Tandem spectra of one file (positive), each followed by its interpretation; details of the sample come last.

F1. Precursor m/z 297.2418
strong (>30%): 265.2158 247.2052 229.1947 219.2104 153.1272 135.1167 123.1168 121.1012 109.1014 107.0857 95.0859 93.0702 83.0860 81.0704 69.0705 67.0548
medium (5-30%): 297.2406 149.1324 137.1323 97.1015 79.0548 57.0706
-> The ion is C18H33O3+. Confidence 1.00. Elutes at 637 s.
Peak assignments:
m/z 57.0706 C4H9+
m/z 67.0548 C5H7+
m/z 69.0705 C5H9+
m/z 79.0548 C6H7+
m/z 81.0704 C6H9+
m/z 83.0860 C6H11+
m/z 93.0702 C7H9+
m/z 95.0859 C7H11+
m/z 97.1015 C7H13+
m/z 107.0857 C8H11+
m/z 109.1014 C8H13+
m/z 121.1012 C9H13+
m/z 123.1168 C9H15+
m/z 135.1167 C10H15+
m/z 137.1323 C10H17+
m/z 149.1324 C11H17+
m/z 153.1272 C10H17O+
m/z 219.2104 C16H27+ loss of C2H6O3
m/z 229.1947 C17H25+ loss of CH8O3
m/z 247.2052 C17H27O+ loss of CH6O2
m/z 265.2158 C17H29O2+ loss of CH4O
m/z 297.2406 C18H33O3+ precursor

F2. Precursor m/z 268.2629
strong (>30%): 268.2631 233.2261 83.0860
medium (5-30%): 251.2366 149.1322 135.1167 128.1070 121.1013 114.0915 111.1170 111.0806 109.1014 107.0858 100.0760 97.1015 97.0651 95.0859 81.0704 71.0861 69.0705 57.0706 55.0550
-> The ion is C17H34NO+. Confidence 1.00. Elutes at 638 s.
Peak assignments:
m/z 55.0550 C4H7+
m/z 57.0706 C4H9+
m/z 69.0705 C5H9+
m/z 71.0861 C5H11+
m/z 81.0704 C6H9+
m/z 83.0860 C6H11+
m/z 95.0859 C7H11+
m/z 97.0651 C6H9O+
m/z 97.1015 C7H13+
m/z 100.0760 C5H10NO+
m/z 107.0858 C8H11+
m/z 109.1014 C8H13+
m/z 111.0806 C7H11O+
m/z 111.1170 C8H15+
m/z 114.0915 C6H12NO+
m/z 121.1013 C9H13+
m/z 128.1070 C7H14NO+
m/z 135.1167 C10H15+
m/z 233.2261 C17H29+ loss of H2O + NH3
m/z 251.2366 C17H31O+ loss of NH3
m/z 268.2631 C17H34NO+ precursor

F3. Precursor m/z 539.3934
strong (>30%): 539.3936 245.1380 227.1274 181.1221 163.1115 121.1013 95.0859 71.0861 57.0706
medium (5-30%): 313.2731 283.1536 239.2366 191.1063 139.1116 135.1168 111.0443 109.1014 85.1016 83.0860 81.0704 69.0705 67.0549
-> The ion is C31H55O7+. Confidence 0.93. Elutes at 638 s.
Peak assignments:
m/z 57.0706 C4H9+
m/z 67.0549 C5H7+
m/z 69.0705 C5H9+
m/z 71.0861 C5H11+
m/z 81.0704 C6H9+
m/z 83.0860 C6H11+
m/z 85.1016 C6H13+
m/z 95.0859 C7H11+
m/z 109.1014 C8H13+
m/z 111.0443 C6H7O2+
m/z 121.1013 C9H13+
m/z 135.1168 C10H15+
m/z 139.1116 C9H15O+
m/z 163.1115 C11H15O+
m/z 181.1221 C11H17O2+
m/z 191.1063 C12H15O2+
m/z 227.1274 C12H19O4+
m/z 239.2366 C16H31O+
m/z 245.1380 C12H21O5+
m/z 283.1536 C15H23O5+
m/z 539.3936 C31H55O7+ precursor

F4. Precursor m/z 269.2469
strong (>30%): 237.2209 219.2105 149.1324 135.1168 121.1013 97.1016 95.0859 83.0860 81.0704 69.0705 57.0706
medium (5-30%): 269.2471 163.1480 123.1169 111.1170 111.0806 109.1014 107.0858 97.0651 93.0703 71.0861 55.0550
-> The ion is C17H33O2+. Likely class: Fatty Acyls. Confidence 1.00. Elutes at 642 s.
Structure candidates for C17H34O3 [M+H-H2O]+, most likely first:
methyl 7-hydroxyhexadecanoate, CCCCCCCCCC(O)CCCCCC(=O)OC 7%
methyl 10-hydroxyhexadecanoate, CCCCCCC(O)CCCCCCCCC(=O)OC 7%
methyl 8-hydroxyhexadecanoate, CCCCCCCCC(O)CCCCCCC(=O)OC 6%
methyl 6-hydroxyhexadecanoate, CCCCCCCCCCC(O)CCCCC(=O)OC 5%
methyl 9-hydroxyhexadecanoate, CCCCCCCC(O)CCCCCCCC(=O)OC 3%
none of these 72%
Peak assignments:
m/z 55.0550 C4H7+
m/z 57.0706 C4H9+
m/z 69.0705 C5H9+
m/z 71.0861 C5H11+
m/z 81.0704 C6H9+
m/z 83.0860 C6H11+
m/z 93.0703 C7H9+
m/z 95.0859 C7H11+
m/z 97.0651 C6H9O+
m/z 97.1016 C7H13+
m/z 107.0858 C8H11+
m/z 109.1014 C8H13+
m/z 111.0806 C7H11O+
m/z 111.1170 C8H15+
m/z 121.1013 C9H13+
m/z 123.1169 C9H15+
m/z 135.1168 C10H15+
m/z 219.2105 C16H27+ loss of CH6O2
m/z 237.2209 C16H29O+ loss of CH4O
m/z 269.2471 C17H33O2+ precursor

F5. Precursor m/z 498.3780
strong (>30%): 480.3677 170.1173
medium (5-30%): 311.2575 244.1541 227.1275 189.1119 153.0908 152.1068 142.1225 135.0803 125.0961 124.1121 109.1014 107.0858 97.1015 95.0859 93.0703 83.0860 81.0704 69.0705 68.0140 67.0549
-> Ion C28H52NO6+, likely [M+H]+ of C28H51NO6; structure open. Confidence 0.99. Elutes at 642 s.
Structure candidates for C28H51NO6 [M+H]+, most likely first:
CCCCCCC=CCCCCCCCC(=O)OC(CO)COC(=O)CCCCCCCC(N)=O (in silico) 9%
CCCCCCC=CCCCCCCCC(=O)OCC(O)COC(=O)CCCCCCCC(N)=O (in silico) 4%
none of these 87%
Peak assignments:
m/z 67.0549 C5H7+
m/z 68.0140 C3H2NO+
m/z 69.0705 C5H9+
m/z 81.0704 C6H9+
m/z 83.0860 C6H11+
m/z 93.0703 C7H9+
m/z 95.0859 C7H11+
m/z 97.1015 C7H13+
m/z 107.0858 C8H11+
m/z 109.1014 C8H13+
m/z 124.1121 C8H14N+
m/z 125.0961 C8H13O+
m/z 135.0803 C9H11O+
m/z 142.1225 C8H16NO+
m/z 152.1068 C9H14NO+
m/z 153.0908 C9H13O2+
m/z 170.1173 C9H16NO2+
m/z 189.1119 C9H17O4+
m/z 227.1275 C12H19O4+
m/z 244.1541 C12H22NO4+
m/z 480.3677 C28H50NO5+ loss of H2O

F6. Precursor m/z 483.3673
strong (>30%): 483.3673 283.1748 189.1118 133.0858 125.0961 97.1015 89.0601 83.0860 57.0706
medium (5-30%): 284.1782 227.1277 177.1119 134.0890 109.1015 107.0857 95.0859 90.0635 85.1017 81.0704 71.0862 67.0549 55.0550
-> The ion is C28H51O6+. Another ion of the same compound would help confirm this. Confidence 0.91. Elutes at 645 s.
Peak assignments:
m/z 55.0550 C4H7+
m/z 57.0706 C4H9+
m/z 67.0549 C5H7+
m/z 71.0862 C5H11+
m/z 81.0704 C6H9+
m/z 83.0860 C6H11+
m/z 85.1017 C6H13+
m/z 95.0859 C7H11+
m/z 97.1015 C7H13+
m/z 107.0857 C8H11+
m/z 109.1015 C8H13+
m/z 125.0961 C8H13O+
m/z 189.1118 C9H17O4+
m/z 227.1277 C12H19O4+
m/z 483.3673 C28H51O6+ precursor

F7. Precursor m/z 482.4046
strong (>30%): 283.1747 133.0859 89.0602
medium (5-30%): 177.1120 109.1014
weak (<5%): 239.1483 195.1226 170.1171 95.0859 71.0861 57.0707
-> Ion C25H56NO7+, likely [M+NH4]+ of C25H52O7; structure open. Confidence 0.91. Elutes at 645 s.
Structure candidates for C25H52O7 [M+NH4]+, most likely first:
CCCCCCCCCCCCCOCCOCCOCCOCCOCCOCCO 28%
CCCCCCCCCCCC(C)OCCOCCOCCOCCOCCOCCO (in silico) 6%
none of these 66%
Peak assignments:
m/z 57.0707 C4H9+
m/z 71.0861 C5H11+
m/z 109.1014 C8H13+
m/z 170.1171 C9H16NO2+
m/z 195.1226 C8H19O5+
m/z 283.1747 C12H27O7+

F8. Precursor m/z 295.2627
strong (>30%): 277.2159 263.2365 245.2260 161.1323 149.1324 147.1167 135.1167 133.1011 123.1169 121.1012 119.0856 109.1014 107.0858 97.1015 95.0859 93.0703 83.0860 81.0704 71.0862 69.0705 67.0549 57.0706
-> The ion is C19H35O2+. Confidence 1.00. Elutes at 647 s.
Peak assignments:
m/z 57.0706 C4H9+
m/z 67.0549 C5H7+
m/z 69.0705 C5H9+
m/z 71.0862 C5H11+
m/z 81.0704 C6H9+
m/z 83.0860 C6H11+
m/z 93.0703 C7H9+
m/z 95.0859 C7H11+
m/z 97.1015 C7H13+
m/z 107.0858 C8H11+
m/z 109.1014 C8H13+
m/z 119.0856 C9H11+
m/z 121.1012 C9H13+
m/z 123.1169 C9H15+
m/z 133.1011 C10H13+
m/z 135.1167 C10H15+
m/z 147.1167 C11H15+
m/z 149.1324 C11H17+
m/z 161.1323 C12H17+
m/z 245.2260 C18H29+ loss of CH6O2
m/z 263.2365 C18H31O+ loss of CH4O

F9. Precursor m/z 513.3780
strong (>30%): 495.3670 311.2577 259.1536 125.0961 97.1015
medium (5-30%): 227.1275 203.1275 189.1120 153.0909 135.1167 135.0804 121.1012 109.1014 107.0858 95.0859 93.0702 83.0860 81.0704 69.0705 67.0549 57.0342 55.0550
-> Ion C29H53O7+, likely [M+H]+ of C29H52O7; structure open. Confidence 0.92. Elutes at 648 s.
Peak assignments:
m/z 55.0550 C4H7+
m/z 57.0342 C3H5O+
m/z 67.0549 C5H7+
m/z 69.0705 C5H9+
m/z 81.0704 C6H9+
m/z 83.0860 C6H11+
m/z 93.0702 C7H9+
m/z 95.0859 C7H11+
m/z 97.1015 C7H13+
m/z 107.0858 C8H11+
m/z 109.1014 C8H13+
m/z 121.1012 C9H13+
m/z 125.0961 C8H13O+
m/z 135.0804 C9H11O+
m/z 135.1167 C10H15+
m/z 153.0909 C9H13O2+
m/z 189.1120 C9H17O4+
m/z 203.1275 C10H19O4+
m/z 227.1275 C12H19O4+
m/z 259.1536 C13H23O5+
m/z 311.2577 C19H35O3+

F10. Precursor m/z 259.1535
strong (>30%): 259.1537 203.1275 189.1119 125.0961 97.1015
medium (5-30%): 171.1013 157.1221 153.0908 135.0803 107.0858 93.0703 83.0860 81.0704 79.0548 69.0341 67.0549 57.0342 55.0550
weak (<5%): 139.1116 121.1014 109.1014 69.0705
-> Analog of Diethyl 2-methyl-3-oxosuccinate (CCOC(=O)C(=O)C(C)C(=O)OCC); mass difference +56.0626, +C4H8. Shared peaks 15, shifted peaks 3. So [M+H]+ of C13H22O5. Treat the relationship as a lead only. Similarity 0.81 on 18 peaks. Co-elutes with F9, which gives this ion as a fragment: possibly formed in the source. Elutes at 648 s.
Peak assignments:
m/z 55.0550 C4H7+
m/z 57.0342 C3H5O+
m/z 67.0549 C5H7+
m/z 69.0341 C4H5O+
m/z 69.0705 C5H9+
m/z 79.0548 C6H7+
m/z 81.0704 C6H9+
m/z 83.0860 C6H11+
m/z 93.0703 C7H9+
m/z 97.1015 C7H13+
m/z 107.0858 C8H11+
m/z 125.0961 C8H13O+
m/z 135.0803 C9H11O+
m/z 153.0908 C9H13O2+
m/z 157.1221 C9H17O2+
m/z 203.1275 C10H19O4+ loss of C3H4O
m/z 259.1537 C13H23O5+ precursor

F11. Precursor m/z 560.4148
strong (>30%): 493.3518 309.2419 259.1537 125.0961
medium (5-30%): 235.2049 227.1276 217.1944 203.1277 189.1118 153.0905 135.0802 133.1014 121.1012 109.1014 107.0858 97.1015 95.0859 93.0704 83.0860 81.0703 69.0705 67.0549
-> Ion C30H58NO8+, likely [M+NH4]+ of C30H54O8; structure open. Confidence 0.99. Elutes at 656 s.
Peak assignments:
m/z 67.0549 C5H7+
m/z 69.0705 C5H9+
m/z 81.0703 C6H9+
m/z 83.0860 C6H11+
m/z 93.0704 C7H9+
m/z 95.0859 C7H11+
m/z 97.1015 C7H13+
m/z 107.0858 C8H11+
m/z 109.1014 C8H13+
m/z 121.1012 C9H13+
m/z 125.0961 C8H13O+
m/z 133.1014 C10H13+
m/z 135.0802 C9H11O+
m/z 153.0905 C9H13O2+
m/z 189.1118 C9H17O4+
m/z 203.1277 C10H19O4+
m/z 217.1944 C16H25+
m/z 227.1276 C12H19O4+
m/z 259.1537 C13H23O5+
m/z 309.2419 C19H33O3+
m/z 493.3518 C29H49O6+ loss of CH9NO2

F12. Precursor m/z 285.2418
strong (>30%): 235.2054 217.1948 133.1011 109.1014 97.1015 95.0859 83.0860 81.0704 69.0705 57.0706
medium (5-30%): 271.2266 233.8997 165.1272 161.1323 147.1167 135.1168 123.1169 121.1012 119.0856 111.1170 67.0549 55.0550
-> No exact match. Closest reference: Methyl 12-hydroxyoctadecanoate, CCCCCCC(O)CCCCCCCCCCC(=O)OC ([M+H]+ 315.2894), shifted by -30.0470 (-C2H6). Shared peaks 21, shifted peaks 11. That gives C17H32O3 ([M+H]+). The scaffold is a hypothesis. Elutes at 657 s.
Peak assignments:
m/z 55.0550 C4H7+
m/z 57.0706 C4H9+
m/z 67.0549 C5H7+
m/z 69.0705 C5H9+
m/z 81.0704 C6H9+
m/z 83.0860 C6H11+
m/z 95.0859 C7H11+
m/z 97.1015 C7H13+
m/z 109.1014 C8H13+
m/z 111.1170 C8H15+
m/z 119.0856 C9H11+
m/z 121.1012 C9H13+
m/z 123.1169 C9H15+
m/z 133.1011 C10H13+
m/z 135.1168 C10H15+
m/z 147.1167 C11H15+
m/z 217.1948 C16H25+ loss of CH8O3
m/z 235.2054 C16H27O+ loss of CH6O2

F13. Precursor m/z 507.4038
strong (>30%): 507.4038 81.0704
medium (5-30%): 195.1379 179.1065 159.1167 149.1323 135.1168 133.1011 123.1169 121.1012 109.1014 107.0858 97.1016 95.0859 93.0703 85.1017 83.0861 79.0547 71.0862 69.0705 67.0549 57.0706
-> Tentative composition C31H55O5+. Elutes at 660 s.
Peak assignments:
m/z 57.0706 C4H9+
m/z 67.0549 C5H7+
m/z 69.0705 C5H9+
m/z 71.0862 C5H11+
m/z 79.0547 C6H7+
m/z 81.0704 C6H9+
m/z 83.0861 C6H11+
m/z 85.1017 C6H13+
m/z 93.0703 C7H9+
m/z 95.0859 C7H11+
m/z 97.1016 C7H13+
m/z 107.0858 C8H11+
m/z 109.1014 C8H13+
m/z 121.1012 C9H13+
m/z 123.1169 C9H15+
m/z 133.1011 C10H13+
m/z 135.1168 C10H15+
m/z 149.1323 C11H17+
m/z 159.1167 C12H15+
m/z 179.1065 C11H15O2+
m/z 195.1379 C12H19O2+
m/z 507.4038 C31H55O5+ precursor

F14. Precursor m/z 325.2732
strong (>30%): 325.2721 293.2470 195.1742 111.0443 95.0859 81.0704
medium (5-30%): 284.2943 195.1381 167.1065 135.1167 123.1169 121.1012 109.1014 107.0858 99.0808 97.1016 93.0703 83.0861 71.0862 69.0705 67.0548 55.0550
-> The ion is C20H37O3+. Confidence 0.99. Elutes at 661 s.
Peak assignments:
m/z 55.0550 C4H7+
m/z 67.0548 C5H7+
m/z 69.0705 C5H9+
m/z 71.0862 C5H11+
m/z 81.0704 C6H9+
m/z 83.0861 C6H11+
m/z 93.0703 C7H9+
m/z 95.0859 C7H11+
m/z 97.1016 C7H13+
m/z 99.0808 C6H11O+
m/z 107.0858 C8H11+
m/z 109.1014 C8H13+
m/z 111.0443 C6H7O2+
m/z 121.1012 C9H13+
m/z 123.1169 C9H15+
m/z 135.1167 C10H15+
m/z 167.1065 C10H15O2+
m/z 195.1381 C12H19O2+
m/z 195.1742 C13H23O+
m/z 293.2470 C19H33O2+ loss of CH4O
m/z 325.2721 C20H37O3+ precursor

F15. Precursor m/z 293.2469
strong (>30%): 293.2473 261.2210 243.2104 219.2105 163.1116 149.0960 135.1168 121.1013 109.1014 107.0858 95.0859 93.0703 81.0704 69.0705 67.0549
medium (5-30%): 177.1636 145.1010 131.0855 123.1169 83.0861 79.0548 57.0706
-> The ion is C19H33O2+. Likely class: Fatty Acyls. Confidence 1.00. Elutes at 662 s.
Peak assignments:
m/z 57.0706 C4H9+
m/z 67.0549 C5H7+
m/z 69.0705 C5H9+
m/z 79.0548 C6H7+
m/z 81.0704 C6H9+
m/z 83.0861 C6H11+
m/z 93.0703 C7H9+
m/z 95.0859 C7H11+
m/z 107.0858 C8H11+
m/z 109.1014 C8H13+
m/z 121.1013 C9H13+
m/z 123.1169 C9H15+
m/z 131.0855 C10H11+
m/z 135.1168 C10H15+
m/z 145.1010 C11H13+
m/z 149.0960 C10H13O+
m/z 163.1116 C11H15O+
m/z 177.1636 C13H21+
m/z 219.2105 C16H27+ loss of C3H6O2
m/z 243.2104 C18H27+ loss of CH6O2
m/z 261.2210 C18H29O+ loss of CH4O
m/z 293.2473 C19H33O2+ precursor

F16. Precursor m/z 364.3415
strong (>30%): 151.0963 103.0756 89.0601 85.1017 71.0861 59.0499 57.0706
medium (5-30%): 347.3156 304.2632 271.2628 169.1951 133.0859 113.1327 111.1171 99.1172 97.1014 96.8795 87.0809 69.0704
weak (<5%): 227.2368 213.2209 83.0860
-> Ion C20H46NO4+, likely [M+NH4]+ of C20H42O4; structure open. Likely class: Organooxygen compounds. Confidence 0.95. Elutes at 664 s.
Peak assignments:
m/z 57.0706 C4H9+
m/z 59.0499 C3H7O+
m/z 69.0704 C5H9+
m/z 71.0861 C5H11+
m/z 83.0860 C6H11+
m/z 85.1017 C6H13+
m/z 87.0809 C5H11O+
m/z 97.1014 C7H13+
m/z 99.1172 C7H15+
m/z 103.0756 C5H11O2+
m/z 111.1171 C8H15+
m/z 113.1327 C8H17+
m/z 151.0963 C6H15O4+
m/z 169.1951 C12H25+
m/z 271.2628 C17H35O2+ loss of C3H11NO2
m/z 347.3156 C20H43O4+ loss of NH3

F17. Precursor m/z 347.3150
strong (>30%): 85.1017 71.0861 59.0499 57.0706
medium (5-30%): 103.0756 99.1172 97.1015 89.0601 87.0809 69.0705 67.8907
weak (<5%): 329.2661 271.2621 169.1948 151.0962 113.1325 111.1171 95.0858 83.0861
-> Ion C20H43O4+, likely [M+H]+ of C20H42O4; structure open. Likely class: Organooxygen compounds. Confidence 0.98. Elutes at 664 s.
Peak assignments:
m/z 57.0706 C4H9+
m/z 59.0499 C3H7O+
m/z 69.0705 C5H9+
m/z 71.0861 C5H11+
m/z 83.0861 C6H11+
m/z 85.1017 C6H13+
m/z 87.0809 C5H11O+
m/z 97.1015 C7H13+
m/z 99.1172 C7H15+
m/z 103.0756 C5H11O2+
m/z 113.1325 C8H17+

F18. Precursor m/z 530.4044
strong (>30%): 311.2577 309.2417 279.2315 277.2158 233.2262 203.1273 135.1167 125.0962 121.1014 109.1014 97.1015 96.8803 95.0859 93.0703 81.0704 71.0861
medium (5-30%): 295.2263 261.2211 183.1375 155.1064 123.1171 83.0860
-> Ion C29H56NO7+, likely [M+NH4]+ of C29H52O7; structure open. Confidence 0.95. Elutes at 665 s.
Peak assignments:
m/z 71.0861 C5H11+
m/z 81.0704 C6H9+
m/z 83.0860 C6H11+
m/z 93.0703 C7H9+
m/z 95.0859 C7H11+
m/z 97.1015 C7H13+
m/z 109.1014 C8H13+
m/z 121.1014 C9H13+
m/z 123.1171 C9H15+
m/z 125.0962 C8H13O+
m/z 135.1167 C10H15+
m/z 155.1064 C9H15O2+
m/z 183.1375 C11H19O2+
m/z 203.1273 C10H19O4+
m/z 233.2262 C17H29+
m/z 261.2211 C18H29O+
m/z 277.2158 C18H29O2+
m/z 279.2315 C18H31O2+
m/z 295.2263 C18H31O3+
m/z 311.2577 C19H35O3+

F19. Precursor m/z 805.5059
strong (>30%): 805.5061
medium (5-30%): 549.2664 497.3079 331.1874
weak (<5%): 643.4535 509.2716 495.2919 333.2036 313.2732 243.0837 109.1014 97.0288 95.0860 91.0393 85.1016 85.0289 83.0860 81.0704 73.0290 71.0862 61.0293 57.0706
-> Ion C43H74NaO12+, likely [M+Na]+ of C43H74O12; structure open. Confidence 0.92. Elutes at 665 s.
Peak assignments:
m/z 57.0706 C4H9+
m/z 61.0293 C2H5O2+
m/z 71.0862 C5H11+
m/z 73.0290 C3H5O2+
m/z 81.0704 C6H9+
m/z 83.0860 C6H11+
m/z 85.0289 C4H5O2+
m/z 85.1016 C6H13+
m/z 91.0393 C3H7O3+
m/z 95.0860 C7H11+
m/z 97.0288 C5H5O2+
m/z 109.1014 C8H13+
m/z 243.0837 C9H16NaO6+
m/z 333.2036 C18H30NaO4+
m/z 497.3079 C25H46NaO8+
m/z 509.2716 C25H42NaO9+
m/z 549.2664 C27H42NaO10+
m/z 805.5061 C43H74NaO12+ precursor

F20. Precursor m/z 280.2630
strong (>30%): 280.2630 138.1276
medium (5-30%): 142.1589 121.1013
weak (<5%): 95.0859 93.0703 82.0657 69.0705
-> The ion is C18H34NO+. Confidence 1.00. Elutes at 668 s.
Peak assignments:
m/z 93.0703 C7H9+
m/z 95.0859 C7H11+
m/z 121.1013 C9H13+
m/z 138.1276 C9H16N+
m/z 142.1589 C9H20N+
m/z 280.2630 C18H34NO+ precursor

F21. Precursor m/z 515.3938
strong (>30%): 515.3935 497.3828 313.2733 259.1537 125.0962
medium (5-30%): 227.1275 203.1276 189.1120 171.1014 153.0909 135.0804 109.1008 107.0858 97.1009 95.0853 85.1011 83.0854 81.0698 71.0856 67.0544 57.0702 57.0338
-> Ion C29H55O7+, likely [M+H]+ of C29H54O7; structure open. Confidence 1.00. Elutes at 671 s.
Structure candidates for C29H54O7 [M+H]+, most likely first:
CCCCCCCCCCCCCCCC(=O)OCC(CO)OC(=O)CCCCCCCC(=O)OC (in silico) 6%
CCCCCCCCCCCCCCCC(=O)OC(CO)COC(=O)CCCCCCCC(=O)OC (in silico) 5%
none of these 89%
Peak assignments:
m/z 57.0338 C3H5O+
m/z 57.0702 C4H9+
m/z 67.0544 C5H7+
m/z 71.0856 C5H11+
m/z 81.0698 C6H9+
m/z 83.0854 C6H11+
m/z 85.1011 C6H13+
m/z 95.0853 C7H11+
m/z 97.1009 C7H13+
m/z 107.0858 C8H11+
m/z 109.1008 C8H13+
m/z 125.0962 C8H13O+
m/z 135.0804 C9H11O+
m/z 153.0909 C9H13O2+
m/z 171.1014 C9H15O3+
m/z 189.1120 C9H17O4+
m/z 203.1276 C10H19O4+
m/z 227.1275 C12H19O4+
m/z 259.1537 C13H23O5+
m/z 313.2733 C19H37O3+
m/z 515.3935 C29H55O7+ precursor

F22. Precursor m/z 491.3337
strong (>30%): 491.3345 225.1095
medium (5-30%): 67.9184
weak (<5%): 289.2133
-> No annotation. Elutes at 678 s.

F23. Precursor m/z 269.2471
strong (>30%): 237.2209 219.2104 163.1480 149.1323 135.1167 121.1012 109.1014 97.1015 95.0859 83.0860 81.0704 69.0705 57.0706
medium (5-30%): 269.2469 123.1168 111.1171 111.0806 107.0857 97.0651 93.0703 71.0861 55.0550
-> The ion is C17H33O2+. Likely class: Fatty Acyls. Confidence 1.00. Elutes at 686 s.
Structure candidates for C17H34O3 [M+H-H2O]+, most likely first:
methyl 7-hydroxyhexadecanoate, CCCCCCCCCC(O)CCCCCC(=O)OC 7%
methyl 10-hydroxyhexadecanoate, CCCCCCC(O)CCCCCCCCC(=O)OC 7%
methyl 8-hydroxyhexadecanoate, CCCCCCCCC(O)CCCCCCC(=O)OC 6%
methyl 6-hydroxyhexadecanoate, CCCCCCCCCCC(O)CCCCC(=O)OC 5%
methyl 9-hydroxyhexadecanoate, CCCCCCCC(O)CCCCCCCC(=O)OC 3%
none of these 72%
Peak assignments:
m/z 55.0550 C4H7+
m/z 57.0706 C4H9+
m/z 69.0705 C5H9+
m/z 71.0861 C5H11+
m/z 81.0704 C6H9+
m/z 83.0860 C6H11+
m/z 93.0703 C7H9+
m/z 95.0859 C7H11+
m/z 97.0651 C6H9O+
m/z 97.1015 C7H13+
m/z 107.0857 C8H11+
m/z 109.1014 C8H13+
m/z 111.0806 C7H11O+
m/z 111.1171 C8H15+
m/z 121.1012 C9H13+
m/z 123.1168 C9H15+
m/z 135.1167 C10H15+
m/z 219.2104 C16H27+ loss of CH6O2
m/z 237.2209 C16H29O+ loss of CH4O
m/z 269.2469 C17H33O2+ precursor

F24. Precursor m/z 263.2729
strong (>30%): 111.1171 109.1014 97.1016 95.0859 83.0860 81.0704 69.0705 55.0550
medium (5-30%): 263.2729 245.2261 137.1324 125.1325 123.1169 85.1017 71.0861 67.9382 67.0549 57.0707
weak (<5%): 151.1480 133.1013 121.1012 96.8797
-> The ion is C19H35+. Confidence 1.00. Elutes at 691 s.
Peak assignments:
m/z 55.0550 C4H7+
m/z 57.0707 C4H9+
m/z 67.0549 C5H7+
m/z 69.0705 C5H9+
m/z 71.0861 C5H11+
m/z 81.0704 C6H9+
m/z 83.0860 C6H11+
m/z 85.1017 C6H13+
m/z 95.0859 C7H11+
m/z 97.1016 C7H13+
m/z 109.1014 C8H13+
m/z 111.1171 C8H15+
m/z 121.1012 C9H13+
m/z 123.1169 C9H15+
m/z 125.1325 C9H17+
m/z 137.1324 C10H17+
m/z 151.1480 C11H19+
m/z 263.2729 C19H35+ precursor

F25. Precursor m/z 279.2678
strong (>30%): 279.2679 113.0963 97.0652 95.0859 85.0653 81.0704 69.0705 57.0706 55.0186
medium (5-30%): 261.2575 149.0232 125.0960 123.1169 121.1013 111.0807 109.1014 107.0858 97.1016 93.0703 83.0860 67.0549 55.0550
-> The ion is C19H35O+. Confidence 1.00. Elutes at 691 s.
Peak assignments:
m/z 55.0186 C3H3O+
m/z 55.0550 C4H7+
m/z 57.0706 C4H9+
m/z 67.0549 C5H7+
m/z 69.0705 C5H9+
m/z 81.0704 C6H9+
m/z 83.0860 C6H11+
m/z 85.0653 C5H9O+
m/z 93.0703 C7H9+
m/z 95.0859 C7H11+
m/z 97.0652 C6H9O+
m/z 97.1016 C7H13+
m/z 107.0858 C8H11+
m/z 109.1014 C8H13+
m/z 111.0807 C7H11O+
m/z 113.0963 C7H13O+
m/z 121.1013 C9H13+
m/z 123.1169 C9H15+
m/z 125.0960 C8H13O+
m/z 261.2575 C19H33+ loss of H2O
m/z 279.2679 C19H35O+ precursor

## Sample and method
Source given for the study: environmental samples
Instrument: QExactive+
Material: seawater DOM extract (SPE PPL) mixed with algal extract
Treatment: algal extract only
Data set: DOM LCMS Interlab Ring Trial - Lab 9
